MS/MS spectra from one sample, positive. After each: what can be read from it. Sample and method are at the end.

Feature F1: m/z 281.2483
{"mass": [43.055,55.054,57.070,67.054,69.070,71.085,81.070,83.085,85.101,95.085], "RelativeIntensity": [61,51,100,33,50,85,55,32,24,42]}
Ion formula C18H33O2+; adduct and structure open. Likely class: Fatty Acyls. Confidence 1.00.

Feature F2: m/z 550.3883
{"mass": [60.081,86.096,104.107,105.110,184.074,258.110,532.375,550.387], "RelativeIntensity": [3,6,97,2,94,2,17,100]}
Fragments are those of a lysophosphatidylcholine. Mass fits LPC 20:1, C28H56NO7P, as [M+H]+.

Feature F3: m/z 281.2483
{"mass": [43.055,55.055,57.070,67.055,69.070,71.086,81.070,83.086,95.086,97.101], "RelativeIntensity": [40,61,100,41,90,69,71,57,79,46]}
Ion formula C18H33O2+; adduct and structure open. Likely class: Fatty Acyls. Confidence 1.00.

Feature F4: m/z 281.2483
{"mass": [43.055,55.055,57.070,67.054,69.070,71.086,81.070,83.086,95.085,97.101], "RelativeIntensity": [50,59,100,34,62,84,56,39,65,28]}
Ion formula C18H33O2+; adduct and structure open. Likely class: Fatty Acyls. Confidence 1.00.

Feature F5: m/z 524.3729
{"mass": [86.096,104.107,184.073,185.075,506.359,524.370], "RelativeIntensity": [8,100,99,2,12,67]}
[M+H]+ of LPC 18:0, C26H54NO7P (rule-based lipid annotation).

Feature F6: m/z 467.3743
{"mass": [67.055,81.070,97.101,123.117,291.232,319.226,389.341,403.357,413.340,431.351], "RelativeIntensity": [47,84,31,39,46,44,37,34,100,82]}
Ion formula C28H51O5+; adduct and structure open. Confidence 0.97.

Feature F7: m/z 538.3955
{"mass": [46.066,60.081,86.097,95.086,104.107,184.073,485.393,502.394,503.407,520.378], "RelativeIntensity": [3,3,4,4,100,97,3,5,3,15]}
No confident match or formula.

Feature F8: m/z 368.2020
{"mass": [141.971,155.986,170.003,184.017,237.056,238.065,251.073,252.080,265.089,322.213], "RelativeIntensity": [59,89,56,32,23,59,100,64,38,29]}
No annotation.

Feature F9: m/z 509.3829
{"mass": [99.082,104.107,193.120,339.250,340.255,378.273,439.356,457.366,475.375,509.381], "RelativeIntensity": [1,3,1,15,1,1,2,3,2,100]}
Likely formula C28H54O6 ([M+Na]+, ion C28H54NaO6+). Likely class: Fatty Acyls. This ion alone may not settle the call. Confidence 0.91.

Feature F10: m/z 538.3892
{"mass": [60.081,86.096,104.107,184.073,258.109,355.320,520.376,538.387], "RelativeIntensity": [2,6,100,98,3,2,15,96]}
LPC 19:0, C27H56NO7P, [M+H]+; lysophosphatidylcholine by its class-specific fragments.

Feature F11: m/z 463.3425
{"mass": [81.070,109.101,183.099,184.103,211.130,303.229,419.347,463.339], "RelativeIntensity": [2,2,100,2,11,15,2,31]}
Not annotated.

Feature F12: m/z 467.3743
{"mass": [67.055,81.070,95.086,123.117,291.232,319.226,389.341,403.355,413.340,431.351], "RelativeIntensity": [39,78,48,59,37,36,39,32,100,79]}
Ion formula C28H51O5+; adduct and structure open. Confidence 0.97.

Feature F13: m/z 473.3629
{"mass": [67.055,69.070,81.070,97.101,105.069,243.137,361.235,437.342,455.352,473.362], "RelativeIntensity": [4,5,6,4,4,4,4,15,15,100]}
Ion formula C30H49O4+; adduct and structure open. Confidence 1.00.

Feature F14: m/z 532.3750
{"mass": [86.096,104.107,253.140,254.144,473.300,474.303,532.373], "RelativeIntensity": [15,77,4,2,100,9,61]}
Lipid LPC O-18:0 (C26H56NO6P, [M+Na]+), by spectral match. (ether lysophosphatidylcholine).

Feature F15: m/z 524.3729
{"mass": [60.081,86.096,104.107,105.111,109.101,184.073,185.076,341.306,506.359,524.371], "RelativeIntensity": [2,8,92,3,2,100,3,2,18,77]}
Level 3: LPC 18:0 | C26H54NO7P | [M+H]+.

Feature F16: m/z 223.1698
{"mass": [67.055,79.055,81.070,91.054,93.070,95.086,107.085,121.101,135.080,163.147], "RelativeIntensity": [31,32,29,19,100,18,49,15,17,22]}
Ion formula C14H23O2+; adduct and structure open. Confidence 1.00.

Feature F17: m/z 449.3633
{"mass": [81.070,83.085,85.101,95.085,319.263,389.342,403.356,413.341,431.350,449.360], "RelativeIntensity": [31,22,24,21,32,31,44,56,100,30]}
Best ion formula, uncertain: C28H49O4+. Confidence 0.90.

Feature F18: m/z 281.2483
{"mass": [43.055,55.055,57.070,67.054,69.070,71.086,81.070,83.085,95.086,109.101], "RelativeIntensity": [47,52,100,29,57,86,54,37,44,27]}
Ion formula C18H33O2+; adduct and structure open. Likely class: Fatty Acyls. Confidence 1.00.

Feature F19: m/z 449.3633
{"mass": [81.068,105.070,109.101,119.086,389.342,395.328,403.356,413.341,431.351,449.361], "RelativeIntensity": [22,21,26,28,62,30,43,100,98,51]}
Ion formula C28H49O4+; adduct and structure open. Confidence 0.99.

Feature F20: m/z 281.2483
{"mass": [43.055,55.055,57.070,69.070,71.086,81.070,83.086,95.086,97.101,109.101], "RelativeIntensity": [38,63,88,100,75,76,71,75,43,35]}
Ion formula C18H33O2+; adduct and structure open. Likely class: Fatty Acyls. Confidence 1.00.

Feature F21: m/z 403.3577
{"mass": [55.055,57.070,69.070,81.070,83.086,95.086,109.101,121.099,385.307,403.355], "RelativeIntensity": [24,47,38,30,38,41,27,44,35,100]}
Ion formula C27H47O2+; adduct and structure open. Confidence 1.00.

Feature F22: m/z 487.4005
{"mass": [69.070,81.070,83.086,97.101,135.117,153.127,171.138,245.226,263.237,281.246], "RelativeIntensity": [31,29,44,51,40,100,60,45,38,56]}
Likely formula C28H54O6 ([M+H]+, ion C28H55O6+). Likely class: Fatty Acyls. Confidence 0.98.
Candidates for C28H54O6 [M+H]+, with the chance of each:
  CCCCCCCCC(O)C(CCCCCCCC(=O)O)OC(=O)CC(C)CCCC(C)(C)O, p=0.14
  CCCCCCCCC(OC(=O)CC(C)CCCC(C)(C)O)C(O)CCCCCCCC(=O)O, p=0.08
  something else, p=0.78

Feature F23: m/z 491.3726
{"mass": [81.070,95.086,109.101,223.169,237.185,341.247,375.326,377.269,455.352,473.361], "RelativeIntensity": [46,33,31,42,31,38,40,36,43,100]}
No confident match or formula.

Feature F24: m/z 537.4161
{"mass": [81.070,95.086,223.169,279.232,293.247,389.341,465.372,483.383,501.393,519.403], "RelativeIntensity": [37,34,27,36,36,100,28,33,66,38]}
Best ion formula, uncertain: C32H57O6+. Confidence 0.88.

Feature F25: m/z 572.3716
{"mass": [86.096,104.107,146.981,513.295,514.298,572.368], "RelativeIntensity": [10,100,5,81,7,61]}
Likely formula C28H56NO7P ([M+Na]+, ion C28H56NNaO7P+). Likely class: Glycerophospholipids. Confidence 0.98.

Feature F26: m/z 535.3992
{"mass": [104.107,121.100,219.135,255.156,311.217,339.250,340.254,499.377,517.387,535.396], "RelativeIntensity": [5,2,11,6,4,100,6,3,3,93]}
Unassigned.

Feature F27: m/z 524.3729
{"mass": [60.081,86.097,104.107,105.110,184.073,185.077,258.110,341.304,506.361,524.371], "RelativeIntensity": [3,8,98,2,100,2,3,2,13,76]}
[M+H]+ of LPC 18:0, C26H54NO7P (rule-based lipid annotation).

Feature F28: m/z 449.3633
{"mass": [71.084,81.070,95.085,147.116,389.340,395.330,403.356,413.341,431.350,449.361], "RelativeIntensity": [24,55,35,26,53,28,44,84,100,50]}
Ion formula C28H49O4+; adduct and structure open. Confidence 0.97.

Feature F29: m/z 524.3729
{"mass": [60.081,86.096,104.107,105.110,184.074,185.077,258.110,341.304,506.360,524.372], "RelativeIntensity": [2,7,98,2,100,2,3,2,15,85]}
Level 3: LPC 18:0 | C26H54NO7P | [M+H]+.

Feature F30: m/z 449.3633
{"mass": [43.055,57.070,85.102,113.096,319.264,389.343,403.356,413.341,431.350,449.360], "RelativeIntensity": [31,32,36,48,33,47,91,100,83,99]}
Ion formula C28H49O4+; adduct and structure open. Confidence 1.00.

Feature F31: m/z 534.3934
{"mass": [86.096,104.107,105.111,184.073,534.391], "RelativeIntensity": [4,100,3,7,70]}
Ion formula C28H57NO6P+; adduct and structure open. Likely class: Glycerophospholipids. Confidence 0.99.

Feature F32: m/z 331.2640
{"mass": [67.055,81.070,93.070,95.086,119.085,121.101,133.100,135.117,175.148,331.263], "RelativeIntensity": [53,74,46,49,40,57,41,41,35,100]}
Ion formula C22H35O2+; adduct and structure open. Likely class: Fatty Acyls. Confidence 1.00.

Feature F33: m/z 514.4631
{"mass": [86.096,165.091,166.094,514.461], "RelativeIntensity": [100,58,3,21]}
Ion formula C34H60NO2+; adduct and structure open. Confidence 0.99.

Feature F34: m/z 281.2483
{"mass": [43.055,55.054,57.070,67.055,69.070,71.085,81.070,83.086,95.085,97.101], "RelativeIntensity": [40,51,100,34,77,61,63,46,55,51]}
The ion is best explained as C18H33O2+.

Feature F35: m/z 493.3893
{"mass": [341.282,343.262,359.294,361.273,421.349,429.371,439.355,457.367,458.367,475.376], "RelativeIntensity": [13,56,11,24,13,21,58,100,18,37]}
Ion formula C30H53O5+; adduct and structure open. Likely class: Fatty Acyls. Confidence 0.99.

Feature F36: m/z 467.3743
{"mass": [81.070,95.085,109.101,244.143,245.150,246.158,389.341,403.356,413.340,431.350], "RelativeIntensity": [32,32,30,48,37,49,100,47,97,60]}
Best ion formula, uncertain: C28H51O5+. Confidence 0.88.
Candidates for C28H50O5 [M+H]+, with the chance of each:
  CC(C)C(C)CCC(C)C1CC(O)C2C3C(O)C(O)C4(O)CC(O)CCC4(C)C3CCC12C, p=0.15
  CC(C)C(C)CCC(C)C1CCC2C3CC(O)C4(O)CC(O)CC(O)C4(C)C3C(O)CC12C, p=0.03
  something else, p=0.82

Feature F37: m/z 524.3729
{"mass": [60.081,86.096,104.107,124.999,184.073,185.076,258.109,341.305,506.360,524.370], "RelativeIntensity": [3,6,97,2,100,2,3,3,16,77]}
[M+H]+ of LPC 18:0, C26H54NO7P (rule-based lipid annotation).

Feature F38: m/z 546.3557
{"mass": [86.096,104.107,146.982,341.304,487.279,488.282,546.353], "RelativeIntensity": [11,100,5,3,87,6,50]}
[M+Na]+ of LPC 18:0, C26H54NO7P; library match, given at the level the spectrum supports. The spectrum gives chain length, not branching or attachment site. Compound class: lysophosphatidylcholine.

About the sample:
Organism or sample type: Homo sapiens
Instrument: 6545 Q-TOF LC/MS
Dose: 40 uL injection
Project: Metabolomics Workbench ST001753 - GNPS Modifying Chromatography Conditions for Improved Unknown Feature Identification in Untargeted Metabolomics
Tags: GNPS
